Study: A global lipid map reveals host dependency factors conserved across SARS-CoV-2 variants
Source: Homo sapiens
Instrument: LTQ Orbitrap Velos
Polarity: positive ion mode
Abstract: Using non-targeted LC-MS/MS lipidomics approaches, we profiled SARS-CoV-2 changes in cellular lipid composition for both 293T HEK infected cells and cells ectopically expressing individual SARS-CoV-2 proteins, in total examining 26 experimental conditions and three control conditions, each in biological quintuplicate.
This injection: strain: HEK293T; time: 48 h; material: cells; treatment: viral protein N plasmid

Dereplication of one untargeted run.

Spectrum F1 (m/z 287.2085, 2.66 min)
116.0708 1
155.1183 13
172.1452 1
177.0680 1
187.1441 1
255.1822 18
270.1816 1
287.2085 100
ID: Level 4: C13H26N4O3 | [M+H]+.
Fragment ions: 116.0708 = C5H10NO2+ | 155.1183 = C8H15N2O+ | 172.1452 = C8H18N3O+ | 255.1822 = C12H23N4O2+ loss of CH4O | 287.2085 = C13H27N4O3+ precursor

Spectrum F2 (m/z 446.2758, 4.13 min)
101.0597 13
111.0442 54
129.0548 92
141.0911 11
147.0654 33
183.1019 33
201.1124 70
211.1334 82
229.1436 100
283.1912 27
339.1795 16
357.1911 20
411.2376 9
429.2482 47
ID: Ion C22H40NO8+, likely [M+NH4]+ of C22H36O8; structure open.
Structure candidates for C22H36O8 [M+NH4]+, most likely first: O=C1CCCCC(=O)OCCCCOC(=O)CCCCC(=O)OCCCCCCO1 (in silico), p=9% | CC1(C)COC(=O)CCCCC(=O)OCC(C)(C)COC(=O)CCCCC(=O)OC1, p=4% | O=C1CCCCCCC(=O)OCCCCOC(=O)CCCCC(=O)OCCCCO1 (in silico), p=3% | other, p=84%
Fragment ions: 101.0597 = C5H9O2+ | 111.0442 = C6H7O2+ | 129.0548 = C6H9O3+ | 141.0911 = C8H13O2+ | 147.0654 = C6H11O4+ | 183.1019 = C10H15O3+ | 201.1124 = C10H17O4+ | 211.1334 = C12H19O3+ | 229.1436 = C12H21O4+ | 283.1912 = C16H27O4+ | 357.1911 = C18H29O7+ loss of C4H11NO | 411.2376 = C22H35O7+ loss of H2O + NH3 | 429.2482 = C22H37O8+ loss of NH3

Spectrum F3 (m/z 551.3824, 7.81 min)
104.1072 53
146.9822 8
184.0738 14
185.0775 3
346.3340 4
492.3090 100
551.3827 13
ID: The ion is C32H52N2NaO4+. Another ion of the same compound would help confirm this.
Fragment ions: 104.1072 = C5H14NO+ | 184.0738 = C10H11NNaO+ | 492.3090 = C29H43NNaO4+ loss of C3H9N | 551.3827 = C32H52N2NaO4+ precursor

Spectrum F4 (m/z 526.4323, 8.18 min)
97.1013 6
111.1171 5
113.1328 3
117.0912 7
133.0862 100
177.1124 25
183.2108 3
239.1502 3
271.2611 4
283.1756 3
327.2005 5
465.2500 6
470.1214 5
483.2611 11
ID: Ion C27H60NO8+, likely [M+NH4]+ of C27H56O8; structure open.
Structure candidates for C27H56O8 [M+NH4]+, most likely first: CCCCCCCCCCCCCOCCOCCOCCOCCOCCOCCOCCO, p=17% | CCCCCCCCCCCC(C)OCCOCCOCCOCCOCCOCCOCCO (in silico), p=9% | other, p=74%
Fragment ions: 97.1013 = C7H13+ | 111.1171 = C8H15+ | 117.0912 = C6H13O2+

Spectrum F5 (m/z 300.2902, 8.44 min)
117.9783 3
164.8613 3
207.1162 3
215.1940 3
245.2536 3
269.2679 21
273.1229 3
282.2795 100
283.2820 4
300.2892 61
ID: Ion C18H38NO2+, likely [M+H]+ of C18H37NO2; structure open.
Fragment ions: 282.2795 = C18H36NO+ loss of H2O | 300.2892 = C18H38NO2+ precursor

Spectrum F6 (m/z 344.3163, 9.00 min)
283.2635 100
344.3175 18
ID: The ion is C20H42NO3+.
Fragment ions: 283.2635 = C18H35O2+ loss of C2H7NO | 344.3175 = C20H42NO3+ precursor

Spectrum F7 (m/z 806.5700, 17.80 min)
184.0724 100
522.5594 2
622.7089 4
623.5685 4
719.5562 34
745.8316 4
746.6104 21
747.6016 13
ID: Level 3: PC 38:6 | C46H80NO8P | [M+H]+.
Fragment ions: 184.0724 = C9H12O4+•

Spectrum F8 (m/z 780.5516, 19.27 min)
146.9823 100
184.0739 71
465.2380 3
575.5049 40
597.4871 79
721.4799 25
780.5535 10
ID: Ion C42H80NNaO8P+, likely [M+Na]+ of C42H80NO8P; structure open. Likely class: Glycerophospholipids.
Fragment ions: 146.9823 = C2H5NaO4P+ | 575.5049 = C37H67O4+ | 721.4799 = C39H71NaO8P+ loss of C3H9N | 780.5535 = C42H80NNaO8P+ precursor

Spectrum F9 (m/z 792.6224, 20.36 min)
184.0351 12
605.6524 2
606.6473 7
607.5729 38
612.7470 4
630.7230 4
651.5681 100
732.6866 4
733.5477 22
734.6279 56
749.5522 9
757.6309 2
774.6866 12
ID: Unknown.

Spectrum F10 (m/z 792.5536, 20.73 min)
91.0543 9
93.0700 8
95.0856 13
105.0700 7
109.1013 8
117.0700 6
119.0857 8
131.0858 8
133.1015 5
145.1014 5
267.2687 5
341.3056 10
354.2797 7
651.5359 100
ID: PE 40:6, C45H78NO8P, [M+H]+; phosphatidylethanolamine by its class-specific fragments.
Fragment ions: 91.0543 = C7H7+ | 93.0700 = C7H9+ | 95.0856 = C7H11+ | 105.0700 = C8H9+ | 109.1013 = C8H13+ | 117.0700 = C9H9+ | 119.0857 = C9H11+ | 131.0858 = C10H11+ | 133.1015 = C10H13+ | 145.1014 = C11H13+ | 267.2687 = C18H35O+ | 341.3056 = C21H41O3+ | 354.2797 = C24H36NO+ | 651.5359 = C43H71O4+

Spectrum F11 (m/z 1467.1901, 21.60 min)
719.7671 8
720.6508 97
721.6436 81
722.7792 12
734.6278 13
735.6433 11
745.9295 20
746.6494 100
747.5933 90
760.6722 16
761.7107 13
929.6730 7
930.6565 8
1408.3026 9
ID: Unknown.

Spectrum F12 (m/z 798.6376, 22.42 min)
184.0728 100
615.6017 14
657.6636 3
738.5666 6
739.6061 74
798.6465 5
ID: ether phosphatidylcholine; PC O-38:3; C46H88NO7P; [M+H]+.
Fragment ions: 184.0728 = C5H15NO4P+ | 798.6465 = C46H89NO7P+ precursor

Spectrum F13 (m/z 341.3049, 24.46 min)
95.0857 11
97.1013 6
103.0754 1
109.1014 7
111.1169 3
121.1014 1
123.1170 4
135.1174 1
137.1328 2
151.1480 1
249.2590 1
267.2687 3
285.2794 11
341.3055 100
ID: The ion is C21H41O3+. Likely class: Glycerolipids.
Fragment ions: 95.0857 = C7H11+ | 97.1013 = C7H13+ | 103.0754 = C5H11O2+ | 109.1014 = C8H13+ | 111.1169 = C8H15+ | 121.1014 = C9H13+ | 123.1170 = C9H15+ | 135.1174 = C10H15+ | 137.1328 = C10H17+ | 151.1480 = C11H19+ | 267.2687 = C18H35O+ loss of C3H6O2 | 285.2794 = C18H37O2+ loss of C3H4O | 341.3055 = C21H41O3+ precursor

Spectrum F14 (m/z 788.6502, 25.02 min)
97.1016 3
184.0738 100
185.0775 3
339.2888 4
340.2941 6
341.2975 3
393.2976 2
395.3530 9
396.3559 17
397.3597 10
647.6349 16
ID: Precursor ion composition C45H91NO7P+; no structure assigned.
Fragment ions: 184.0738 = C5H15NO4P+ | 339.2888 = C21H39O3+ | 395.3530 = C25H47O3+ | 647.6349 = C43H83O3+

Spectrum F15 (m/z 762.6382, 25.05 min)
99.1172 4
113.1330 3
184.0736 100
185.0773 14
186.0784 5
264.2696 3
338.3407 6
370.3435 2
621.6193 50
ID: The ion is C43H89NO7P+.
Fragment ions: 184.0736 = C5H15NO4P+ | 621.6193 = C41H81O3+

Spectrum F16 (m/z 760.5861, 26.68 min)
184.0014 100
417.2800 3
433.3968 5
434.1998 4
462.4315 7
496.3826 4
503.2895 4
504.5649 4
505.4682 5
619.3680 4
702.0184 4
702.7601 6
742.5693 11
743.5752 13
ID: The ion is C42H83NO8P+.
Fragment ions: 184.0014 = C3H7NO6P+ | 462.4315 = C30H56NO2+

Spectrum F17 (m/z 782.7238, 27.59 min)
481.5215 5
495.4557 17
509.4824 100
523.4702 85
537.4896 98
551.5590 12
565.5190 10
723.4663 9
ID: The ion is C48H96NO6+.
Fragment ions: 537.4896 = C34H65O4+ | 565.5190 = C36H69O4+

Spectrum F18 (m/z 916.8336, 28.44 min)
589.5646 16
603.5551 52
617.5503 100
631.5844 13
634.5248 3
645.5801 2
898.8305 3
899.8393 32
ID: Best ion formula, uncertain: C58H110NO6+.
Fragment ions: 603.5551 = C36H75O6+ | 617.5503 = C40H73O4+

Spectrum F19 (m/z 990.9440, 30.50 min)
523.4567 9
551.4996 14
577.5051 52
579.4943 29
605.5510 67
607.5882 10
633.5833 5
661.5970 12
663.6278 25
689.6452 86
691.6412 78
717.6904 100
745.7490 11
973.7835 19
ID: triacylglycerol; TG 60:1; C63H120O6; [M+NH4]+.
Fragment ions: 605.5510 = C39H73O4+ | 633.5833 = C41H77O4+ | 663.6278 = C43H83O4+ | 689.6452 = C45H85O4+

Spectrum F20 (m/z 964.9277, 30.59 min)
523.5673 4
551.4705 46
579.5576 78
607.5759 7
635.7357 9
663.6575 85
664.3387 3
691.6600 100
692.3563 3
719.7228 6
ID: The ion is C61H122NO6+.
Fragment ions: 691.6600 = C45H87O4+
